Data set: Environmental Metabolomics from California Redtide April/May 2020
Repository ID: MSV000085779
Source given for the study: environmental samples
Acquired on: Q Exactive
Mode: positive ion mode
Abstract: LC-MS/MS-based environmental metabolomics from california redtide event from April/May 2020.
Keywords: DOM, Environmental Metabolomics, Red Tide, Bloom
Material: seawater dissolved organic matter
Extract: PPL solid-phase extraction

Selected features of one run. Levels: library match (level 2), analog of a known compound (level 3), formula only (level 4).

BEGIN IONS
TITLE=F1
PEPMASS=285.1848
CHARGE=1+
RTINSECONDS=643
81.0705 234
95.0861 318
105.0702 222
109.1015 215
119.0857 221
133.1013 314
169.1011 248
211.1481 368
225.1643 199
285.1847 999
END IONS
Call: Ion formula C19H25O2+; adduct and structure open.
Peak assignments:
  285.1847 = C19H25O2+ (precursor)
  225.1643 = C17H21+
  211.1481 = C16H19+
  169.1011 = C13H13+
  119.0857 = C9H11+
  109.1015 = C8H13+
  105.0702 = C8H9+
  95.0861 = C7H11+
  81.0705 = C6H9+

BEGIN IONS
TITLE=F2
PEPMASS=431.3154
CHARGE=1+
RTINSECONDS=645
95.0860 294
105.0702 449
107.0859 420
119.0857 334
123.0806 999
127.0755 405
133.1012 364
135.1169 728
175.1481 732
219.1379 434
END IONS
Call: Ion formula C27H43O4+; adduct and structure open.
Peak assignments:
  219.1379 = C14H19O2+
  175.1481 = C13H19+
  135.1169 = C10H15+
  127.0755 = C7H11O2+
  119.0857 = C9H11+
  107.0859 = C8H11+
  105.0702 = C8H9+
  95.0860 = C7H11+

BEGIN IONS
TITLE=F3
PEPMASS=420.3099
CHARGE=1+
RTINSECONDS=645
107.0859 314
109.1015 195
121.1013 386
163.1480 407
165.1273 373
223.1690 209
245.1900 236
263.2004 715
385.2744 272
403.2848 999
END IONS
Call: Ion formula C25H42NO4+; adduct and structure open.
Peak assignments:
  403.2848 = C25H39O4+
  385.2744 = C25H37O3+
  263.2004 = C17H27O2+
  245.1900 = C17H25O+
  223.1690 = C14H23O2+
  165.1273 = C11H17O+
  163.1480 = C12H19+
  109.1015 = C8H13+
  107.0859 = C8H11+

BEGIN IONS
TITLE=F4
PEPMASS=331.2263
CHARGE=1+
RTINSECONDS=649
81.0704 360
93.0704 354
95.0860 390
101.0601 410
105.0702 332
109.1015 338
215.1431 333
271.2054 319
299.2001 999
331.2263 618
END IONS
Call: Ion formula C21H31O3+; adduct and structure open.
Peak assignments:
  331.2263 = C21H31O3+ (precursor)
  299.2001 = C20H27O2+
  271.2054 = C19H27O+
  215.1431 = C15H19O+
  109.1015 = C8H13+
  105.0702 = C8H9+
  101.0601 = C5H9O2+
  95.0860 = C7H11+
  93.0704 = C7H9+
  81.0704 = C6H9+

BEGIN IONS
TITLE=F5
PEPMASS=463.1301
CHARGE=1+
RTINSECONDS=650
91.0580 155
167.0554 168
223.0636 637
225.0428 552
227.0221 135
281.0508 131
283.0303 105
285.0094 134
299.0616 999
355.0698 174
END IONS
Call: Level 2: C23H25F3N2O5S | [M+H-2H2O]+ | CC1CN(c2ccc(OC(F)(F)F)cc2)CC(C)N1S(=O)(=O)c1cccc2c1CC(C(=O)O)C2.
Peak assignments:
  355.0698 = C19H10F3N2O2+
  299.0616 = C16H13NO3S+•
  283.0303 = C15H9NO3S+•
  281.0508 = C16H11NO2S+•
  91.0580 = C4H11S+

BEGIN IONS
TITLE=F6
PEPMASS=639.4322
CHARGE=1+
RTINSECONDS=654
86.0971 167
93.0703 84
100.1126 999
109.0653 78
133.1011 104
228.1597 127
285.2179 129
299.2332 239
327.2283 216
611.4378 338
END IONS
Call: Ion C33H59N4O8+, likely [M+H]+ of C33H58N4O8; structure open. Likely class: Peptidomimetics.
Possible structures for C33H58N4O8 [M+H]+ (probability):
  Sporidesmolide-I, CC(C)CC1N=C(O)C(C(C)C)N=C(O)C(C(C)C)OC(=O)C(CC(C)C)N(C)C(=O)C(C(C)C)N=C(O)C(C(C)C)OC1=O 0.30
  CC(C)CC1NC(=O)C(C(C)C)NC(=O)CC(C)COC(=O)C(CC(C)C)N(C)C(=O)C(C(C)C)NC(=O)C(C(C)C)OC1=O 0.15
  not listed 0.55
Peak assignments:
  611.4378 = C32H59N4O7+
  327.2283 = C17H31N2O4+
  299.2332 = C16H31N2O3+
  285.2179 = C15H29N2O3+
  228.1597 = C12H22NO3+
  109.0653 = C7H9O+
  100.1126 = C6H14N+
  93.0703 = C7H9+
  86.0971 = C5H12N+

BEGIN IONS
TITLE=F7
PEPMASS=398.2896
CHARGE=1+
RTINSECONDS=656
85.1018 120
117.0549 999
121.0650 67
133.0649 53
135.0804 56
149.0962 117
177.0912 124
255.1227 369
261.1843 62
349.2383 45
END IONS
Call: Ion formula C22H40NO5+; adduct and structure open.
Peak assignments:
  349.2383 = C21H33O4+
  255.1227 = C13H19O5+
  177.0912 = C11H13O2+
  133.0649 = C9H9O+
  121.0650 = C8H9O+
  117.0549 = C5H9O3+
  85.1018 = C6H13+

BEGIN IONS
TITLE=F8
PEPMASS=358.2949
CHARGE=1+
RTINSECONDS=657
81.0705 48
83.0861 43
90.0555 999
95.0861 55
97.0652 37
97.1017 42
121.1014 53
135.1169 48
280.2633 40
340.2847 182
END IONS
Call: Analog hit: 2-(3-hydroxyheptadecanamido)acetic acid | CCCCCCCCCCCCCCC(O)CC(=O)NCC(=O)O | [M+H]+ | delta +14.0157 | +CH2. So [M+H]+ of C20H39NO4. Most simply one more CH2 (methylated form or homolog), position undetermined. The scaffold is a hypothesis.
Peak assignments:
  340.2847 = C20H38NO3+
  280.2633 = C18H34NO+
  135.1169 = C10H15+
  97.1017 = C7H13+
  97.0652 = C6H9O+
  95.0861 = C7H11+
  90.0555 = C3H8NO2+
  83.0861 = C6H11+
  81.0705 = C6H9+

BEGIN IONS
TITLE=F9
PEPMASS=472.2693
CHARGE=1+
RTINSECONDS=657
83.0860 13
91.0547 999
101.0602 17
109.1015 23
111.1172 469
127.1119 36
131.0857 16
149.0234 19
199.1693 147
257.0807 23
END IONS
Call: Ion formula C27H38NO6+; adduct and structure open.
Peak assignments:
  199.1693 = C12H23O2+
  111.1172 = C8H15+
  91.0547 = C7H7+

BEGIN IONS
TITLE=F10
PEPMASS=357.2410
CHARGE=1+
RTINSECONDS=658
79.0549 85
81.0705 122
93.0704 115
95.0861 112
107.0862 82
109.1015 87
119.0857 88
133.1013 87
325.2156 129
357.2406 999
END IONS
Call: Ion formula C23H33O3+; adduct and structure open.
Peak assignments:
  357.2406 = C23H33O3+ (precursor)
  325.2156 = C22H29O2+
  119.0857 = C9H11+
  109.1015 = C8H13+
  107.0862 = C8H11+
  95.0861 = C7H11+
  93.0704 = C7H9+
  81.0705 = C6H9+
  79.0549 = C6H7+

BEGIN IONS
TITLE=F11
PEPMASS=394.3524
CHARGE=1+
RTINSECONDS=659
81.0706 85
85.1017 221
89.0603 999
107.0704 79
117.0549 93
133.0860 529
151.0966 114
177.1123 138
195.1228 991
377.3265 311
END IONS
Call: Ion C21H48NO5+, likely [M+NH4]+ of C21H44O5; structure open. Likely class: Organooxygen compounds.
Possible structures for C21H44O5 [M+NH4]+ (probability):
  2-[2-[2-(2-tridecoxyethoxy)ethoxy]ethoxy]ethanol, CCCCCCCCCCCCCOCCOCCOCCOCCO 0.13
  2-[2-[2-(2-tridecan-7-yloxyethoxy)ethoxy]ethoxy]ethanol, CCCCCCC(CCCCCC)OCCOCCOCCOCCO 0.06
  CCCCCCCCCCCC(C)OCCOCCOCCOCCO (in silico) 0.04
  not listed 0.77
Peak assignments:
  377.3265 = C21H45O5+
  195.1228 = C8H19O5+
  151.0966 = C6H15O4+
  117.0549 = C5H9O3+
  107.0704 = C4H11O3+
  85.1017 = C6H13+
  81.0706 = C6H9+

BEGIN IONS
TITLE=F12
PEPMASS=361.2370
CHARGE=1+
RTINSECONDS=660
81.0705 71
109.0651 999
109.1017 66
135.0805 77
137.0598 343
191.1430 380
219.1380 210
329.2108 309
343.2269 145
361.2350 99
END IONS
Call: Ion formula C22H33O4+; adduct and structure open.
Peak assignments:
  361.2350 = C22H33O4+ (precursor)
  343.2269 = C22H31O3+
  329.2108 = C21H29O3+
  219.1380 = C14H19O2+
  191.1430 = C13H19O+
  137.0598 = C8H9O2+
  109.1017 = C8H13+
  109.0651 = C7H9O+
  81.0705 = C6H9+
